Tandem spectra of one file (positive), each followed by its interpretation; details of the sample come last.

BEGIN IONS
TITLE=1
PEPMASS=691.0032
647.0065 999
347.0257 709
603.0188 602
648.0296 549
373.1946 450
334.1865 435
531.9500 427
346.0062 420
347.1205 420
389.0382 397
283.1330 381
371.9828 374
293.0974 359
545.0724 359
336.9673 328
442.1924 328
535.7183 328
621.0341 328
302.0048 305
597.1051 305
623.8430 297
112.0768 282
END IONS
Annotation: No annotation. RT = 6.0 min

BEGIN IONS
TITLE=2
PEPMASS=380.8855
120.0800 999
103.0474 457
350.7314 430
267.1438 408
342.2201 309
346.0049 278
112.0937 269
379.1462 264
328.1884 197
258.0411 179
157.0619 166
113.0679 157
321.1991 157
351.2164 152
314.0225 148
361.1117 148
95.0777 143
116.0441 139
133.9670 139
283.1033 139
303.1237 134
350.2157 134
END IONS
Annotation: Unknown. RT = 6.3 min

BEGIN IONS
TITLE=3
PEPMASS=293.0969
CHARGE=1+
132.0625 999
160.0588 357 C6H10NO4+ loss of C4H7NO4
114.0588 175
102.0503 104
104.0707 53 C4H10NO2+ loss of C6H7NO6
101.0430 46
115.9593 32
61.9769 23
131.9842 18
133.0617 15
END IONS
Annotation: EDTA, C10H16N2O8, [M+H]+, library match (level 2). SMILES O=C(O)CN(CCN(CC(=O)O)CC(=O)O)CC(=O)O. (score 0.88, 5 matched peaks). RT = 6.4 min

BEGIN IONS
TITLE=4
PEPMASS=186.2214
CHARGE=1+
130.1584 999 C8H20N+ loss of C4H8
186.2218 368 C12H28N+ (precursor)
128.1424 166 C8H18N+ loss of C4H10
131.1550 142
129.1364 131
118.9788 42
131.0378 39
131.8840 39
130.0288 33
97.0376 20
END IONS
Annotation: The ion is C12H28N+. RT = 7.5 min

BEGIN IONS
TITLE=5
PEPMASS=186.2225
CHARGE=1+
130.1589 999 C8H20N+ loss of C4H8
131.1571 124
128.1445 41
100.0241 18
130.0608 14
END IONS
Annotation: The ion is C12H28N+. RT = 8.0 min

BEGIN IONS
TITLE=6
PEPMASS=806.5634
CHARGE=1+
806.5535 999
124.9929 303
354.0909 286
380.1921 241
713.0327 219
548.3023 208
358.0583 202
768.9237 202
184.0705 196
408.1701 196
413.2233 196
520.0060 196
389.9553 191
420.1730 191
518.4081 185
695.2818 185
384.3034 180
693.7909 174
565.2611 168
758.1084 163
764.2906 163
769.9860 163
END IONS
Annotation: Fragments are those of a phosphatidylcholine. Mass fits PC 38:6, C46H80NO8P, as [M+H]+. RT = 8.3 min

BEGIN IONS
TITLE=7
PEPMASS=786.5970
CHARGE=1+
786.5971 999 C44H85NO8P+ (precursor)
184.0722 76 C5H15NO4P+
124.9957 75
104.1035 30
98.9808 15
691.0016 10
114.0478 6
782.2994 6
713.0182 6
185.0915 5 C6H18O4P+
643.0480 5
530.2300 5
725.2084 5
676.4843 5 C36H71NO8P+ loss of C8H14
END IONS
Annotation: Lipid: PC 36:2 (C44H84NO8P, [M+H]+). RT = 8.8 min

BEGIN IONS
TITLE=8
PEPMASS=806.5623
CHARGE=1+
806.5685 999 C46H81NO8P+ (precursor)
184.0715 102 C5H15NO4P+
104.1045 73
125.0012 70
603.5213 54
98.9776 47
448.3558 46
804.4980 43
697.5728 39 C45H77O5+ loss of CH4NO3P
126.0403 39 C2H8NO5+
627.5515 38
86.0897 35
546.2628 35
626.5448 35
746.5511 34
123.1185 33
415.2188 32
604.5847 32
503.3223 31
728.9457 31
185.0791 30 C9H13O4+
561.9271 30
END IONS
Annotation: phosphatidylcholine; PC 38:6; C46H80NO8P; [M+H]+. RT = 8.9 min

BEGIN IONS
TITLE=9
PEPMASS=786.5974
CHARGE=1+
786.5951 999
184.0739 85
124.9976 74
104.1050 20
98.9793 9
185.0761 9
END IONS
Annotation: PC 36:2, C44H84NO8P, [M+H]+; phosphatidylcholine by its class-specific fragments. RT = 9.4 min

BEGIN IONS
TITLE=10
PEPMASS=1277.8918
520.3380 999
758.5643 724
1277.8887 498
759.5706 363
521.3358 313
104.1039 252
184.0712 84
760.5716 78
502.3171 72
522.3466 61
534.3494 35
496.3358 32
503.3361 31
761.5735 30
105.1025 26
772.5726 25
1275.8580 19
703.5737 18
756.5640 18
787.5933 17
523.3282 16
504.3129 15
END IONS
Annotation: Unknown. RT = 9.5 min

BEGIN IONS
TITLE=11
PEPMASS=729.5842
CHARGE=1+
729.5829 999 C41H82N2O6P+ (precursor)
184.0714 176 C5H15NO4P+
124.9962 109
337.2754 95
727.5565 50
104.1023 44
726.5409 38
713.5923 31
667.4995 28
587.5237 27
185.0737 25
339.2939 21
98.9837 20 H4O4P+
711.5810 20 C41H80N2O5P+ loss of H2O
589.5416 19
338.2664 16 C20H36NO3+
351.1372 15
727.7831 15
392.2820 15
588.5535 15
363.2773 13
725.5583 13
END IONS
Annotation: sphingomyelin; SM 36:2;O2; C41H81N2O6P; [M+H]+. RT = 9.6 min

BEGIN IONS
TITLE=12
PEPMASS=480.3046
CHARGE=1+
339.2867 999 C21H39O3+ loss of C2H8NO4P
340.2830 284 C20H38NO3+ loss of C3H9O4P
478.2547 124
419.2431 104
104.1002 90
111.0389 79
313.2213 71
107.0994 69
121.0964 69
427.9477 69
427.3042 66
462.2839 64
438.1491 58
337.2784 57
371.0843 57
429.3451 57
109.0936 55
98.0599 53 C5H8NO+
343.0517 53
310.3275 52
417.3119 52
128.0446 50
END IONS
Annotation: Lipid: LPE 18:1 (C23H46NO7P, [M+H]+). Double-bond position and branching are not determined. RT = 9.8 min

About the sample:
Species: Homo sapiens
Instrument: micrOTOF-Q II
Study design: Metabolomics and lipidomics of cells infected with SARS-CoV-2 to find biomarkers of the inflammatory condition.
Method: HPLC-MS, micrOTOF-Q II
Title: Study on the metabolomics and lipidomics approach of cells infected by SARS-CoV-2 virus (Brazil)
Tags: mass spectrometry, metabolomics, lipidomics, SARS-CoV-2
